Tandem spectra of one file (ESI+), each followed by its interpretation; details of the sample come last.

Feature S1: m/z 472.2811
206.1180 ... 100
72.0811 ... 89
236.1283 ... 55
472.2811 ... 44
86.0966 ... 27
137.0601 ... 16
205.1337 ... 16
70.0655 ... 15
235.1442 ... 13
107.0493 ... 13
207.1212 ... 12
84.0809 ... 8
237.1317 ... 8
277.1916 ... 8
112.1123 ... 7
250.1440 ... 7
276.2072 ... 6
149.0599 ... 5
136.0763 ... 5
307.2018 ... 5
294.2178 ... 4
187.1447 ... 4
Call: Assigned ions: 206.1180 C12H16NO2+, 72.0811 C4H10N+. Likely formula C26H37N3O5 ([M+H]+, ion C26H38N3O5+). RT = 2.7 min.
Candidates for C26H37N3O5 [M+H]+, with the chance of each: 12% COc1cc(CCC(=O)NCCCN(CCCCN)C(=O)CCc2ccc(O)cc2)ccc1O (in silico); 5% COc1cc(CCC(=O)N(CCCCN)CCCNC(=O)CCc2ccc(O)cc2)ccc1O (in silico); 83% other

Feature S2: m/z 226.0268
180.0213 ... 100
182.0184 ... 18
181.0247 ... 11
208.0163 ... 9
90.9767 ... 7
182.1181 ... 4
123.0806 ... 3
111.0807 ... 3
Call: Main product ions: 208.0163 C10H7ClNO2+, 180.0213 C9H7ClNO+. Likely formula C10H8ClNO3 ([M+H]+, ion C10H9ClNO3+). RT = 3.1 min

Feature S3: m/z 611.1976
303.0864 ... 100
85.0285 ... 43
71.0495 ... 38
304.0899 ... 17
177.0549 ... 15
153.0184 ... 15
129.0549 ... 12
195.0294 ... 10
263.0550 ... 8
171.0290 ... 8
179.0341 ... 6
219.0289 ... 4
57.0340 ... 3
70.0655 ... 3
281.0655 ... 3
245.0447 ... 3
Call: Main product ions: 303.0864 C16H15O6+, 177.0549 C10H9O3+, 85.0285 C4H5O2+, 71.0495 C4H7O+. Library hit: Hesperidin; C28H34O15; [M+H]+; COc1ccc(C2CC(=O)c3c(O)cc(OC4OC(COC5OC(C)C(O)C(O)C5O)C(O)C(O)C4O)cc3O2)cc1O. Could also be Neohesperidin (COc1ccc(C2CC(=O)c3c(O)cc(OC4OC(CO)C(O)C(O)C4OC4OC(C)C(O)C(O)C4O)cc3O2)cc1O). RT = 3.0 min

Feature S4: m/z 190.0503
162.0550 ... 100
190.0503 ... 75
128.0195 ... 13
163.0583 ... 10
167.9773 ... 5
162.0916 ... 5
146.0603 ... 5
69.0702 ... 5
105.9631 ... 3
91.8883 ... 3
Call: The ion is C10H8NO3+. Possibly formed in the source. RT = 3.0 min

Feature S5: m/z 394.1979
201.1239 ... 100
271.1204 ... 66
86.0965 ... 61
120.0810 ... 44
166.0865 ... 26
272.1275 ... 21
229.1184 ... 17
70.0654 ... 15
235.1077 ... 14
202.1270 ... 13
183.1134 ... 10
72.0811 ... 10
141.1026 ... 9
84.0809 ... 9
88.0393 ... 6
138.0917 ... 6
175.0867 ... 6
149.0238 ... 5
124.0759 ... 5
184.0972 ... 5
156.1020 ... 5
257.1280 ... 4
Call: Main product ions: 201.1239 C9H17N2O3+, 86.0965 C5H12N+. Likely formula C19H27N3O6 ([M+H]+, ion C19H28N3O6+). RT = 2.9 min.
Candidates for C19H27N3O6 [M+H]+, with the chance of each: 52% Asp-Ile-Phe, CCC(C)C(NC(=O)C(N)CC(=O)O)C(=O)NC(Cc1ccccc1)C(=O)O; 7% Asp-Leu-Phe, CC(C)CC(NC(=O)C(N)CC(=O)O)C(=O)NC(Cc1ccccc1)C(=O)O; 41% other

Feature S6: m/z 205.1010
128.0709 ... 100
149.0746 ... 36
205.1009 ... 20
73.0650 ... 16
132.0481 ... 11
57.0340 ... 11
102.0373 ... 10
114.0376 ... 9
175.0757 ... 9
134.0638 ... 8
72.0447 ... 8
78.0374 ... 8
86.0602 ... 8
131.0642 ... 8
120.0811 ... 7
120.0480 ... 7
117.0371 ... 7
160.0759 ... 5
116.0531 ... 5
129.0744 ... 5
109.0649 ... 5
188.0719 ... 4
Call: Peaks explained: 149.0746 C5H13N2OS+, 128.0709 C6H10NO2+. Likely formula C8H16N2O2S ([M+H]+, ion C8H17N2O2S+). RT = 2.8 min.
Candidates for C8H16N2O2S [M+H]+, with the chance of each: 10% CCC(=O)NCCC(=O)NCCS (in silico); 90% other

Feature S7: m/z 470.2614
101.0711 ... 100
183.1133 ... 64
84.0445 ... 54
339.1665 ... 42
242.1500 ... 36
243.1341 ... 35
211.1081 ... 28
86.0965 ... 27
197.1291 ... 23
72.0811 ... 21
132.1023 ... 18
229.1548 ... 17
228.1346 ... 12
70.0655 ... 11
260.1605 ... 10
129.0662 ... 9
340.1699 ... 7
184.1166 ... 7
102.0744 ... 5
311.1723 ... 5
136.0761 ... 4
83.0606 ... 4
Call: Main product ions: 183.1133 C9H15N2O2+, 101.0711 C4H9N2O+. Likely formula C21H35N5O7 ([M+H]+, ion C21H36N5O7+). Likely class: Polypeptides. RT = 2.8 min

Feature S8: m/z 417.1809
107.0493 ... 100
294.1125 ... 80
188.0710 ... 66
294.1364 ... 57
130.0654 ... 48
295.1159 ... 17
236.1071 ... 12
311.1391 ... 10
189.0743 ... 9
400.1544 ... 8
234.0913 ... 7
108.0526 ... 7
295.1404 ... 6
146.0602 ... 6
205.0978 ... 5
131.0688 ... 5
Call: Peaks explained: 294.1125 C18H16NO3+, 107.0493 C7H7O+. Likely formula C25H24N2O4 ([M+H]+, ion C25H25N2O4+). RT = 3.2 min

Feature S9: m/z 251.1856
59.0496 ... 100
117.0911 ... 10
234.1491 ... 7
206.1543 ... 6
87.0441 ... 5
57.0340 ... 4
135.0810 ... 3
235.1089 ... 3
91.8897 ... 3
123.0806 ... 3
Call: Main product ions: 117.0911 C6H13O2+, 87.0441 C4H7O2+, 59.0496 C3H7O+. Likely formula C12H26O5 ([M+H]+, ion C12H27O5+). RT = 2.8 min.
Candidates for C12H26O5 [M+H]+, with the chance of each: 48% Tetrapropylene glycol, CC(O)COC(C)COC(C)COC(C)CO; 5% CC(O)COCC(C)OC(C)COCC(C)O; 4% 1-[2-[2-(2-hydroxypropoxy)propoxy]propoxy]propan-2-ol, CC(O)COCC(C)OCC(C)OCC(C)O; 4% CC(O)COC(C)COCC(C)OCC(C)O; 39% other

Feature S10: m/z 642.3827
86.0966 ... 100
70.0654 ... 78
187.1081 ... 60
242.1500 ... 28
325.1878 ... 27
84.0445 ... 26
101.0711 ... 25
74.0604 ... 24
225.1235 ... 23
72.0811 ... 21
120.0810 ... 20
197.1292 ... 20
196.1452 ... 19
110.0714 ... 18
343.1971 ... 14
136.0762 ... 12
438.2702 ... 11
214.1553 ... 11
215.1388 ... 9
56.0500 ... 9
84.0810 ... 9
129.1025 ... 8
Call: Fragment formulas: 187.1081 C8H15N2O3+, 86.0966 C5H12N+, 70.0654 C4H8N+. Likely formula C29H51N7O9 ([M+H]+, ion C29H52N7O9+). Likely class: Carboxylic acids and derivatives. RT = 2.7 min

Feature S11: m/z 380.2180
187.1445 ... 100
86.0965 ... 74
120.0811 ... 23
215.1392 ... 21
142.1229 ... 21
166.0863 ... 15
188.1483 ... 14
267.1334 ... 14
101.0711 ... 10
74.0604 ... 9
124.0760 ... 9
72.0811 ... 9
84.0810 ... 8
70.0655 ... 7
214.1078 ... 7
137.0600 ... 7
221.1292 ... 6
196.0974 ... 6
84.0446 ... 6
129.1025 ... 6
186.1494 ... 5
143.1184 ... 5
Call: Assigned ions: 187.1445 C9H19N2O2+, 86.0965 C5H12N+. Likely formula C19H29N3O5 ([M+H]+, ion C19H30N3O5+). Likely class: Polypeptides. RT = 2.7 min.
Candidates for C19H29N3O5 [M+H]+, with the chance of each: 44% Thr-Ile-Phe, CCC(C)C(NC(=O)C(N)C(C)O)C(=O)NC(Cc1ccccc1)C(=O)O; 7% Thr-Leu-Phe, CC(C)CC(NC(=O)C(N)C(C)O)C(=O)NC(Cc1ccccc1)C(=O)O; 49% other

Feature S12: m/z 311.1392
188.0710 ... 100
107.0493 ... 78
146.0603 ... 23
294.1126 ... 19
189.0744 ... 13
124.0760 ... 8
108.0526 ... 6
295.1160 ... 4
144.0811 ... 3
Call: Main product ions: 188.0710 C11H10NO2+, 146.0603 C9H8NO+, 107.0493 C7H7O+. Level 3: C18H18N2O3 | [M+H]+ | O=C(O)C(Cc1c[nH]c2ccccc12)NCc1ccccc1O or isomer. RT = 2.9 min

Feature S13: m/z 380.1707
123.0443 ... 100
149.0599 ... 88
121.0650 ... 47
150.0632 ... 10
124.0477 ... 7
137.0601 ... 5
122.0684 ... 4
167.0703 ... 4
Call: Assigned ions: 149.0599 C9H9O2+, 123.0443 C7H7O2+. Likely formula C19H22O7 ([M+NH4]+, ion C19H26NO7+). RT = 3.1 min

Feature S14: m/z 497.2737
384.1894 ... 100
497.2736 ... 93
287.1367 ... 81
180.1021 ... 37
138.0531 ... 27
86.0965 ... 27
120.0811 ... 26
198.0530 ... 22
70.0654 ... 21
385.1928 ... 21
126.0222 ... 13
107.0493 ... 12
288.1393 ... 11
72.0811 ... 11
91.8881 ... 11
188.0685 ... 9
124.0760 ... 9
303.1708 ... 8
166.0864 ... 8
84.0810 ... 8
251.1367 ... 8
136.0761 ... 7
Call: Fragments: 384.1894 C19H27N3NaO4+, 287.1367 C14H20N2NaO3+, 180.1021 C10H14NO2+, 138.0531 C5H9NNaO2+. Likely formula C25H38N4O5 ([M+Na]+, ion C25H38N4NaO5+). RT = 3.1 min.
Candidates for C25H38N4O5 [M+Na]+, with the chance of each: 7% CCC(C)C(NC(=O)C1CCCN1C(=O)C(Cc1ccccc1)NC(=O)C(N)C(C)C)C(=O)O (in silico); 6% CC(C)CC(NC(=O)C1CCCN1C(=O)C(Cc1ccccc1)NC(=O)C(N)C(C)C)C(=O)O (in silico); 87% other

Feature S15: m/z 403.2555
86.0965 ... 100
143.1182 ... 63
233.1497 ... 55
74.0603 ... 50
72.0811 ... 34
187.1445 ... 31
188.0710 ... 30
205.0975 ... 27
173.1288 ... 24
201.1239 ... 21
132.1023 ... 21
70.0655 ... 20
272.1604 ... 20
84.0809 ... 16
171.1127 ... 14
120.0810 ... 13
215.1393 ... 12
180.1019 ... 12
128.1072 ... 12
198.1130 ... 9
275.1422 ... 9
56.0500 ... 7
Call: Peaks explained: 233.1497 C10H21N2O4+, 143.1182 C7H15N2O+, 86.0965 C5H12N+, 74.0603 C3H8NO+. Likely formula C18H34N4O6 ([M+H]+, ion C18H35N4O6+). RT = 2.7 min

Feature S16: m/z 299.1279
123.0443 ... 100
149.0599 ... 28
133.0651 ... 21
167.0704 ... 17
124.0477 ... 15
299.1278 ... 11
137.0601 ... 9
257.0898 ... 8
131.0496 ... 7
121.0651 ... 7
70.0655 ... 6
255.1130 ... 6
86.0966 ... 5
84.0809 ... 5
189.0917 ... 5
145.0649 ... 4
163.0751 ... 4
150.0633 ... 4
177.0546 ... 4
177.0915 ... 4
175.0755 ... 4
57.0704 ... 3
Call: Assigned ions: 149.0599 C9H9O2+, 123.0443 C7H7O2+. The ion is C18H19O4+. RT = 2.7 min.
Candidates, with the chance of each: 33% 2',4'-Dihydroxy-3,7':4,8'-diepoxylign-7-ene, CC=Cc1ccc2c(c1)OC(c1ccc(O)cc1O)C(C)O2 as [M+H]+; 7% OCC(Cc1ccc(O)c(O)c1)C(CO)Cc1ccc(O)c(O)c1 as [M+H-2H2O]+; 60% other

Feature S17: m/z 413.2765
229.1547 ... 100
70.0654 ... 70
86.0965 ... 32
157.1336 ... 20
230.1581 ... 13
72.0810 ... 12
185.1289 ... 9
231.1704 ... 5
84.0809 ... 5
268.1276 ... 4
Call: Peaks explained: 229.1547 C11H21N2O3+, 157.1336 C8H17N2O+, 86.0965 C5H12N+, 70.0654 C4H8N+. Likely formula C20H36N4O5 ([M+H]+, ion C20H37N4O5+). RT = 2.8 min

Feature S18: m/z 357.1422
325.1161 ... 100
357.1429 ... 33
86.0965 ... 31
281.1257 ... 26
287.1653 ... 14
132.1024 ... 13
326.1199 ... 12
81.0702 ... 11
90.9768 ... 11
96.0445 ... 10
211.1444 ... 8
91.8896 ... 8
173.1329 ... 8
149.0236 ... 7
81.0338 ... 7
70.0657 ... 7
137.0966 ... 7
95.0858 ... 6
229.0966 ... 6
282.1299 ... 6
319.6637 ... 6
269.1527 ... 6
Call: The ion is C17H22N2NaO5+. Another ion of the same compound would help confirm this. RT = 3.3 min

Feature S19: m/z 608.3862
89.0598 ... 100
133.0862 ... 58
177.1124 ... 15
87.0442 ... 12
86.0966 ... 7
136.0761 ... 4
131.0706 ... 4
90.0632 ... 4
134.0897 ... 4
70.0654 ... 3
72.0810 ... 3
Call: Fragment formulas: 177.1124 C8H17O4+, 133.0862 C6H13O3+, 89.0598 C4H9O2+, 87.0442 C4H7O2+. The ion is C26H58NO14+. RT = 2.8 min

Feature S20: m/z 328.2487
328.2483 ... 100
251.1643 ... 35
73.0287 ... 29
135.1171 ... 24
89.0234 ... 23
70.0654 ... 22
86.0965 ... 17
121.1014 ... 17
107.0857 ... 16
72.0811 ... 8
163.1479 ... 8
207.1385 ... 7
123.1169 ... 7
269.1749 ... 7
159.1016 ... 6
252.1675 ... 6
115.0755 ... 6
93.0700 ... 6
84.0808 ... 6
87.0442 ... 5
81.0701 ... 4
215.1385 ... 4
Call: Main product ions: 251.1643 C15H23O3+, 135.1171 C10H15+, 89.0234 C3H5O3+, 86.0965 C5H12N+, 73.0287 C3H5O2+, 70.0654 C4H8N+. Best ion formula, uncertain: C18H34NO4+. RT = 2.7 min

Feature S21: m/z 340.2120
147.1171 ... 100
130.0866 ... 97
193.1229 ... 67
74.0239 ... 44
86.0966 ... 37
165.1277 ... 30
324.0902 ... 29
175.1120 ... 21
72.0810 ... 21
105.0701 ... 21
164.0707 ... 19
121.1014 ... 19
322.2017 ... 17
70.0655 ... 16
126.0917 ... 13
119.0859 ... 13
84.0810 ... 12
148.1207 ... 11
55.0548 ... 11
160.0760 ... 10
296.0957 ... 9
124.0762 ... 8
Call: Main product ions: 147.1171 C11H15+, 130.0866 C6H12NO2+. The ion is C18H30NO5+. RT = 2.8 min

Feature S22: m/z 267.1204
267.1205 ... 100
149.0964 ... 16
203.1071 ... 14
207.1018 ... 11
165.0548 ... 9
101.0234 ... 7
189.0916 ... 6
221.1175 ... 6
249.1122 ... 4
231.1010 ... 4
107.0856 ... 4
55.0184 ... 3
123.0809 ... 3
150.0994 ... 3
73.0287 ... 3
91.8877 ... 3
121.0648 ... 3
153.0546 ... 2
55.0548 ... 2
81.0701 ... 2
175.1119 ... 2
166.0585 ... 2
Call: Likely formula C12H20O5 ([M+Na]+, ion C12H20NaO5+). Another ion of the same compound would help confirm this. RT = 3.2 min

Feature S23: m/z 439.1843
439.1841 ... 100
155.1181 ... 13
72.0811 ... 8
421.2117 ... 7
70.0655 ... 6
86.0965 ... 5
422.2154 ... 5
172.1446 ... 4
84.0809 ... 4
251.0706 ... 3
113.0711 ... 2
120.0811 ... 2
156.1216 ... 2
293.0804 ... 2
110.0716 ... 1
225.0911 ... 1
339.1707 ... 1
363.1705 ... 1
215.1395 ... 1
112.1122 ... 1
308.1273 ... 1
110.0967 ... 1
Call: Likely formula C22H28N2O6 ([M+Na]+, ion C22H28N2NaO6+). Likely class: Phenols. Another ion of the same compound would help confirm this. RT = 2.6 min

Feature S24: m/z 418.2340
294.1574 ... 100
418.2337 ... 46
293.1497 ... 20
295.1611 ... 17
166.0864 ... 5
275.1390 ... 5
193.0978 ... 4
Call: The ion is C22H32N3O5+. Another ion of the same compound would help confirm this. RT = 2.8 min

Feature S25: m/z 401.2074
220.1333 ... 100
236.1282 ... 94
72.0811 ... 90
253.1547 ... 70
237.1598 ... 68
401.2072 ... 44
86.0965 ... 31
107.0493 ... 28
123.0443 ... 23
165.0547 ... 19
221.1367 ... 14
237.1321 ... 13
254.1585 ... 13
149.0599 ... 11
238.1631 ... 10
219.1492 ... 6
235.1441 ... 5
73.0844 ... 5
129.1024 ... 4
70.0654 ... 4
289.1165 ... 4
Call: Main product ions: 236.1282 C13H18NO3+, 220.1333 C13H18NO2+. Likely formula C22H28N2O5 ([M+H]+, ion C22H29N2O5+). RT = 2.8 min.
Candidates for C22H28N2O5 [M+H]+, with the chance of each: 21% O=C(CCc1ccc(O)cc1)NCCCCNC(=O)CCc1ccc(O)c(O)c1 (in silico); 79% other
